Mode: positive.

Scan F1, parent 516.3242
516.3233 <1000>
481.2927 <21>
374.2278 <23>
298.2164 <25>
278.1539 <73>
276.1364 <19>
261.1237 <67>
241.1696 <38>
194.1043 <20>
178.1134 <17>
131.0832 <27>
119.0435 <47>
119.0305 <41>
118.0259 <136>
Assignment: Unknown. RT = 7.9 min

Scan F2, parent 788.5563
730.4888 <69>
729.4859 <67> "C41H71NaO7P+ (C3H9N lost)"
607.5028 <67>
606.4961 <73> "C35H70NNaO3P+"
605.4919 <117>
184.0730 <1000>
146.9804 <349>
86.0964 <258> "C5H12N+"
85.1013 <46> "C6H13+"
71.0854 <166> "C5H11+"
69.0703 <36>
67.0528 <32>
57.0695 <147> "C4H9+"
57.0341 <124> "C3H5O+"
Assignment: Ion formula C44H80NNaO7P+; adduct and structure open. (p = 0.91). RT = 7.9 min

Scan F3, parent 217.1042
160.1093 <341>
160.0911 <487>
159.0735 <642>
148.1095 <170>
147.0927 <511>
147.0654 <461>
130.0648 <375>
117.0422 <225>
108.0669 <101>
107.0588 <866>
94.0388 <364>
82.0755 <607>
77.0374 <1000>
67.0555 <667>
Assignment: No confident match or formula. RT = 8.0 min

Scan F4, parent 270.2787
230.1348 <201>
214.0791 <126>
174.0991 <203>
171.0795 <112>
143.0814 <109>
120.0806 <151>
109.0990 <94>
88.0752 <112> "C4H10NO+"
84.0813 <576> "C5H10N+"
81.0684 <116>
77.0368 <138>
70.0656 <150> "C4H8N+"
58.0646 <1000> "C3H8N+"
57.0695 <286> "C4H9+"
Assignment: Ion formula C17H36NO+; adduct and structure open. (p = 0.94). RT = 8.0 min

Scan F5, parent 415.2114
288.1117 <97>
198.0824 <81>
119.0855 <1000> "C9H11+"
118.9182 <80>
115.0526 <114>
105.0685 <76>
103.0524 <214>
92.0557 <170>
91.0544 <231> "C7H7+"
83.0846 <111> "C6H11+"
73.0269 <121>
65.0383 <129> "C5H5+"
59.9900 <90>
57.0693 <202> "C4H9+"
Assignment: Ion formula C24H31O6+; adduct and structure open. (p = 0.97). RT = 8.1 min.
Ranked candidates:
Dimethyldibenzylidene sorbitol, Cc1ccc(C2OC3COC(c4ccc(C)c(C)c4)OC3C(C(O)CO)O2)cc1C as [M+H]+: 0.05
Schizandrin, COc1cc2c(c(OC)c1OC)-c1c(cc(OC)c(OC)c1OC)CC(C)(O)C(C)C2 as [M+H-H2O]+: 0.05
not listed: 0.90

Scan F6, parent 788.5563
730.4854 <61>
729.4796 <77> "C41H71NaO7P+ (C3H9N lost)"
607.5044 <31>
605.4863 <95>
584.5156 <31>
184.0731 <1000>
147.9845 <31>
146.9819 <203> "C2H5NaO4P+"
86.0964 <195> "C5H12N+"
85.1011 <90> "C6H13+"
71.0850 <124> "C5H11+"
57.0698 <79> "C4H9+"
57.0339 <54> "C3H5O+"
Assignment: Ion formula C44H80NNaO7P+; adduct and structure open. (p = 0.91). RT = 8.2 min

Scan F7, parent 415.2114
177.0565 <94>
149.0210 <104>
120.0876 <280>
119.0851 <1000> "C9H11+"
117.0683 <101>
115.0514 <113>
109.0389 <125>
108.0528 <110>
107.0830 <265>
93.0686 <86>
92.0590 <197>
91.0534 <349> "C7H7+"
85.0267 <154>
65.0387 <176> "C5H5+"
Assignment: Ion formula C24H31O6+; adduct and structure open. (p = 0.97). RT = 8.2 min

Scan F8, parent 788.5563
184.0733 <1000>
146.9813 <263> "C2H5NaO4P+"
125.0000 <142>
95.0856 <46> "C7H11+"
86.0959 <463> "C5H12N+"
85.1013 <54> "C6H13+"
72.0881 <35>
71.0858 <169> "C5H11+"
71.0746 <37>
69.0682 <36>
60.0805 <130> "C3H10N+"
57.0698 <306> "C4H9+"
57.0341 <98> "C3H5O+"
Assignment: Ion formula C44H80NNaO7P+; adduct and structure open. Class: Glycerophospholipids. (p = 0.91). RT = 8.3 min

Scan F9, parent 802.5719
746.5189 <92>
745.5141 <155> "C42H75NaO7P+ (C3H7N lost)"
744.4933 <88> "C41H72NNaO7P+ (C4H10 lost)"
743.5012 <175> "C42H73NaO7P+ (C3H9N lost)"
621.5233 <183>
619.5052 <154>
184.0732 <1000>
162.9540 <93>
146.9811 <708> "C2H5NaO4P+"
86.0960 <378> "C5H12N+"
85.1010 <164> "C6H13+"
71.0866 <179>
57.0707 <150> "C4H9+"
57.0337 <181> "C3H5O+"
Assignment: Ion formula C45H82NNaO7P+; adduct and structure open. Another ion of the same compound would help confirm this. (p = 0.94). RT = 8.4 min

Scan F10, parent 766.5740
766.5742 <475> "C44H81NO7P+ precursor"
184.0733 <1000> "C5H15NO4P+"
Assignment: [M+H]+ of PC O-36:5, C44H80NO7P (rule-based lipid annotation). RT = 8.4 min

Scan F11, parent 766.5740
185.0754 <68>
184.0731 <1000> "C5H15NO4P+"
124.9996 <196> "C2H6O4P+"
86.0963 <471> "C5H12N+"
60.0814 <79> "C3H10N+"
Assignment: Ion formula C44H81NO7P+; adduct and structure open. Class: Glycerophospholipids. (p = 0.99). RT = 8.4 min

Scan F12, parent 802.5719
802.5716 <1000> "C45H82NNaO7P+ precursor"
747.4841 <31>
746.5138 <85>
745.5140 <123> "C42H75NaO7P+ (C3H7N lost)"
745.4597 <40>
744.4915 <86> "C41H72NNaO7P+ (C4H10 lost)"
743.4981 <184> "C42H73NaO7P+ (C3H9N lost)"
619.5035 <71>
597.5201 <29> "C38H70NaO3+"
294.2845 <42>
184.0741 <342>
146.9828 <71>
86.0952 <88>
85.1006 <35> "C6H13+"
Assignment: Ion formula C45H82NNaO7P+; adduct and structure open. Another ion of the same compound would help confirm this. (p = 0.96). RT = 8.6 min

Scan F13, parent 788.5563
788.5563 <785> "C44H80NNaO7P+ precursor"
730.4864 <63>
729.4820 <211> "C41H71NaO7P+ (C3H9N lost)"
184.0731 <1000>
146.9809 <49> "C2H5NaO4P+"
86.0964 <79> "C5H12N+"
Assignment: Ion formula C44H80NNaO7P+; adduct and structure open. Class: Glycerophospholipids. (p = 0.98). RT = 8.6 min

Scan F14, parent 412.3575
119.0852 <469> "C9H11+"
116.0613 <85>
105.0701 <247> "C8H9+"
104.0559 <77>
93.0688 <111>
91.0543 <552> "C7H7+"
81.0694 <218> "C6H9+"
80.0486 <115> "C5H6N+"
79.0541 <361> "C6H7+"
69.0707 <71> "C5H9+"
68.0581 <76>
67.0539 <1000> "C5H7+"
66.0422 <78>
55.0547 <364> "C4H7+"
Assignment: Ion formula probably C28H46NO+. (p = 0.90). RT = 8.8 min

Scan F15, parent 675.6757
142.1208 <216>
135.1164 <212> "C10H15+"
133.1016 <224> "C10H13+"
123.1139 <310>
109.1002 <493> "C8H13+"
97.1014 <239> "C7H13+"
96.0878 <272>
95.0840 <514>
93.0693 <569> "C7H9+"
83.0853 <786> "C6H11+"
71.0854 <443> "C5H11+"
69.0692 <1000> "C5H9+"
57.0701 <548> "C4H9+"
55.0540 <425> "C4H7+"
Assignment: Ion formula C44H87N2O2+; adduct and structure open. (p = 1.00). RT = 8.8 min

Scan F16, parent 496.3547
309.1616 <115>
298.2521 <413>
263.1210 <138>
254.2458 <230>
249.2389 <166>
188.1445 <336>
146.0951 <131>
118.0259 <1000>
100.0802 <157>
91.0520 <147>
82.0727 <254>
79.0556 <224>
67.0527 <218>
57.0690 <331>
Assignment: Unassigned. RT = 8.9 min

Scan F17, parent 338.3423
303.3034 <389> "C22H39+ (H2O + NH3 lost)"
135.1160 <402> "C10H15+"
125.0950 <411>
114.0909 <667> "C6H12NO+"
111.1162 <495> "C8H15+"
111.0799 <735> "C7H11O+"
100.0749 <476> "C5H10NO+"
97.1012 <917> "C7H13+"
97.0645 <584> "C6H9O+"
95.0851 <724> "C7H11+"
83.0854 <995> "C6H11+"
81.0701 <523> "C6H9+"
69.0695 <506> "C5H9+"
57.0698 <1000> "C4H9+"
Assignment: Ion formula C22H44NO+; adduct and structure open. (p = 1.00). RT = 8.9 min

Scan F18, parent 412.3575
119.0846 <923> "C9H11+"
117.0690 <108> "C9H9+"
109.1015 <237> "C8H13+"
107.0848 <146> "C8H11+"
105.0682 <160>
97.1015 <104> "C7H13+"
95.0857 <443> "C7H11+"
91.0536 <337> "C7H7+"
81.0693 <831> "C6H9+"
77.0383 <147> "C6H5+"
69.0704 <416> "C5H9+"
67.0544 <1000> "C5H7+"
57.0697 <194> "C4H9+"
55.0539 <455> "C4H7+"
Assignment: Ion formula probably C28H46NO+. (p = 0.90). RT = 8.9 min

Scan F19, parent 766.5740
766.5739 <446> "C44H81NO7P+ precursor"
185.0752 <123>
184.0727 <1000> "C5H15NO4P+"
Assignment: Level 3: PC O-36:5 | C44H80NO7P | [M+H]+. RT = 9.0 min

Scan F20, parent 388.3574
149.0217 <151>
131.0846 <57> "C10H11+"
109.1013 <194> "C8H13+"
107.0842 <54>
95.0852 <661> "C7H11+"
82.0739 <59>
81.0692 <1000> "C6H9+"
80.0485 <116> "C5H6N+"
69.0698 <300> "C5H9+"
68.0585 <157>
67.0540 <966> "C5H7+"
57.0696 <117> "C4H9+"
56.0575 <60>
55.0543 <412> "C4H7+"
Assignment: Ion formula probably C26H46NO+. (p = 0.56). RT = 9.1 min

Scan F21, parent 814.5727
757.5131 <395> "C43H75NaO7P+ (C3H7N lost)"
756.5432 <185>
756.5004 <602>
755.4974 <956> "C43H73NaO7P+ (C3H9N lost)"
633.5210 <202>
632.5097 <233>
631.5059 <638>
184.0723 <903>
146.9812 <1000> "C2H5NaO4P+"
86.0963 <575> "C5H12N+"
85.1011 <382> "C6H13+"
71.0848 <435> "C5H11+"
57.0697 <458> "C4H9+"
57.0327 <435> "C3H5O+"
Assignment: Ion formula C46H82NNaO7P+; adduct and structure open. (p = 0.96). RT = 9.3 min

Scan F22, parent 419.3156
173.1136 <33>
150.0259 <136>
149.0228 <824> "C8H5O3+"
121.0278 <393> "C7H5O2+"
93.0331 <244> "C6H5O+"
85.1005 <69> "C6H13+"
82.0726 <34>
71.0858 <145> "C5H11+"
67.0540 <31>
65.0391 <107> "C5H5+"
58.0733 <135>
57.0697 <1000> "C4H9+"
55.0536 <93>
Assignment: Neutral formula C26H42O4 ([M+H]+); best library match Diisononyl phthalate, SMILES CC(C)CCCCCCOC(=O)c1ccccc1C(=O)OCCCCCCC(C)C. Isomers are not excluded. RT = 9.4 min

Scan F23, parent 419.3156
186.0506 <47>
151.0279 <49>
150.0262 <115>
149.0226 <1000> "C8H5O3+"
121.0271 <45>
93.0332 <33>
85.1013 <223> "C6H13+"
72.0884 <91>
71.0855 <658> "C5H11+"
67.0544 <38>
58.0723 <31>
57.0698 <707> "C4H9+"
Assignment: Level 2: Diisononyl phthalate | C26H42O4 | [M+H]+ | C(CCCCCC(C)C)OC(=O)c1ccccc1C(=O)OCCCCCCC(C)C Isomers are not excluded. RT = 9.5 min

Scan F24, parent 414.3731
119.0848 <214> "C9H11+"
109.0998 <86>
107.0847 <68> "C8H11+"
95.0851 <264> "C7H11+"
94.0642 <49> "C6H8N+"
93.0705 <102> "C7H9+"
83.0847 <48> "C6H11+"
82.0727 <78>
81.0695 <463> "C6H9+"
79.0543 <92> "C6H7+"
77.0374 <50>
68.0578 <131>
67.0538 <1000> "C5H7+"
55.0541 <254> "C4H7+"
Assignment: Ion formula probably C28H48NO+. (p = 0.72). RT = 9.5 min

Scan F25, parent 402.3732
185.0395 <39>
184.0348 <127>
95.0851 <165> "C7H11+"
81.0696 <168> "C6H9+"
79.0538 <91> "C6H7+"
68.0571 <63>
67.0539 <1000> "C5H7+"
65.0376 <98> "C5H5+"
55.0547 <301> "C4H7+"
53.0391 <36>
Assignment: Ion formula probably C27H48NO+. (p = 0.80). RT = 9.6 min

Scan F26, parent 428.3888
107.0844 <89>
105.0693 <61> "C8H9+"
95.0851 <419> "C7H11+"
93.0694 <296> "C7H9+"
91.0550 <216> "C7H7+"
81.0693 <560> "C6H9+"
79.0539 <542> "C6H7+"
77.0391 <134> "C6H5+"
69.0700 <121> "C5H9+"
68.0563 <89>
67.0538 <1000> "C5H7+"
65.0405 <54>
57.0693 <102> "C4H9+"
55.0544 <498> "C4H7+"
Assignment: Ion formula probably C29H50NO+. (p = 0.71). RT = 9.7 min

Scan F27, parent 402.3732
224.2000 <82> "C14H26NO+"
210.1878 <91>
180.1847 <93>
123.1172 <179> "C9H15+"
109.1012 <519> "C8H13+"
97.1002 <293> "C7H13+"
95.0852 <842> "C7H11+"
83.0852 <83> "C6H11+"
82.0728 <141>
81.0696 <876> "C6H9+"
71.0866 <64>
69.0708 <333> "C5H9+"
68.0551 <56>
67.0541 <1000> "C5H7+"
Assignment: Ion formula C27H48NO+; adduct and structure open. (p = 0.97). RT = 9.8 min

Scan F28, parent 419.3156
150.0275 <110>
149.0231 <1000> "C8H5O3+"
121.0274 <39> "C7H5O2+"
93.0330 <31>
85.1009 <226> "C6H13+"
72.0879 <39>
71.0854 <394> "C5H11+"
58.0735 <44>
57.0697 <568> "C4H9+"
Assignment: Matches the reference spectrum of Diisononyl phthalate. Formula C26H42O4, ion [M+H]+, structure CC(C)CCCCCCOC(=O)c1ccccc1C(=O)OCCCCCCC(C)C. The isomer Maxacalcitol (C=C1C(=CC=C2CCCC3(C)C2CCC3C(C)OCCC(C)(C)O)CC(O)CC1O) fits about as well. RT = 9.9 min

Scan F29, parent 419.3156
150.0244 <90>
149.0225 <1000> "C8H5O3+"
121.0282 <562> "C7H5O2+"
94.0351 <40>
93.0327 <269> "C6H5O+"
71.0849 <282> "C5H11+"
66.0415 <75>
65.0385 <312> "C5H5+"
58.0735 <43>
57.0697 <584> "C4H9+"
Assignment: [M+H]+, C26H42O4, CC(C)CCCCCCOC(=O)c1ccccc1C(=O)OCCCCCCC(C)C, Diisononyl phthalate [level 2] Isomers are not excluded. RT = 9.9 min

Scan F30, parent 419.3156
150.0259 <144>
149.0226 <1000> "C8H5O3+"
121.0282 <58> "C7H5O2+"
93.0328 <53> "C6H5O+"
85.1006 <129> "C6H13+"
72.0882 <33>
71.0855 <344> "C5H11+"
65.0381 <42>
57.0701 <462> "C4H9+"
Assignment: [M+H]+ of Diisononyl phthalate (C26H42O4); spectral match. C(CCCCCC(C)C)OC(=O)c1ccccc1C(=O)OCCCCCCC(C)C Isomers are not excluded. RT = 9.9 min

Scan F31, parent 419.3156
184.0298 <83>
176.1169 <38>
150.0280 <159>
149.0226 <1000> "C8H5O3+"
121.0272 <463>
110.9522 <35>
94.0346 <73>
93.0328 <288> "C6H5O+"
72.0882 <121>
71.0844 <203>
67.0530 <54>
65.0388 <645> "C5H5+"
64.0292 <96>
57.0702 <609> "C4H9+"
Assignment: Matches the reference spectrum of Diisononyl phthalate. Formula C26H42O4, ion [M+H]+, structure CC(C)CCCCCCOC(=O)c1ccccc1C(=O)OCCCCCCC(C)C. Regioisomers cannot be ruled out by MS2. RT = 10.0 min

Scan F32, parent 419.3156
240.1234 <51>
223.1341 <57>
202.0173 <112>
150.0272 <69>
149.0222 <1000>
121.0280 <760> "C7H5O2+"
93.0330 <233> "C6H5O+"
85.1003 <38>
79.0515 <46>
71.0857 <103> "C5H11+"
65.0387 <359> "C5H5+"
57.0698 <919> "C4H9+"
57.0320 <71>
Assignment: [M+H]+ of Diisononyl phthalate (C26H42O4); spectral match. CC(C)CCCCCCOC(=O)c1ccccc1C(=O)OCCCCCCC(C)C No standard was run, so an isomer is possible. RT = 10.0 min

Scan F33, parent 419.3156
172.0327 <103>
149.0227 <1000> "C8H5O3+"
123.0771 <36>
122.0303 <31>
121.0277 <333> "C7H5O2+"
119.0591 <60>
93.0346 <111>
85.1005 <65>
71.0859 <331> "C5H11+"
70.0718 <71>
65.0392 <86> "C5H5+"
57.0700 <280> "C4H9+"
Assignment: [M+H]+, C26H42O4, CC(C)CCCCCCOC(=O)c1ccccc1C(=O)OCCCCCCC(C)C, Diisononyl phthalate [level 2] A positional isomer or stereoisomer could give the same spectrum. RT = 10.1 min

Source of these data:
Sample origin: Tunicata
MS platform: 6545 Q-TOF LC/MS
Preparation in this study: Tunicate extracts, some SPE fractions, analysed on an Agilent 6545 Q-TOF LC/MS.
Material: tunicate
Method: Agilent 6545 Q-TOF LC/MS
Study: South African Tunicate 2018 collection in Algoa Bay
